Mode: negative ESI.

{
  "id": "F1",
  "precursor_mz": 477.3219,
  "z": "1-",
  "peak_list": [[59.014, 31, "C2H3O2-"], [159.066, 100, "C7H11O4-"], [317.249, 15, "C21H33O2-"], [459.312, 10, "C28H43O5-"], [477.324, 84, "C28H45O6- precursor"]]
}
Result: C28H45O6-; most likely C28H46O6 as [M-H]-. No structure assigned.

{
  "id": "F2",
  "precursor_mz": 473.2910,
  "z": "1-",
  "peak_list": [[85.029, 7, "C4H5O2-"], [109.066, 7, "C7H9O-"], [113.061, 5, "C6H9O2-"], [155.072, 17, "C8H11O3-"], [429.303, 4, "C27H41O4-"], [473.291, 100, "C28H41O6- precursor"]]
}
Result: Composition C28H41O6-; not identified further. Possibly formed in the source.

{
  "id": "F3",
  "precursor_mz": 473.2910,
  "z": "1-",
  "peak_list": [[155.072, 11, "C8H11O3-"], [411.291, 9, "C27H39O3-"], [429.302, 13, "C27H41O4-"], [473.290, 100, "C28H41O6- precursor"]]
}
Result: Composition C28H41O6-; not identified further. Likely class: Steroids and steroid derivatives. Possibly formed in the source.

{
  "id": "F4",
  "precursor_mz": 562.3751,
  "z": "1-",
  "peak_list": [[74.025, 22, "C2H4NO2-"], [116.036, 8, "C4H6NO3-"], [518.349, 7, "C30H48NO6-"], [562.376, 100, "C32H52NO7- precursor"]]
}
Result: C32H52NO7-; most likely C32H53NO7 as [M-H]-. No structure assigned. Likely class: Steroids and steroid derivatives.

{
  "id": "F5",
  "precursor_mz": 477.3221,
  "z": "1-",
  "peak_list": [[59.014, 31, "C2H3O2-"], [159.066, 100, "C7H11O4-"], [317.248, 15, "C21H33O2-"], [459.312, 10, "C28H43O5-"], [477.324, 75, "C28H45O6- precursor"]]
}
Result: C28H45O6-; most likely C28H46O6 as [M-H]-. No structure assigned.
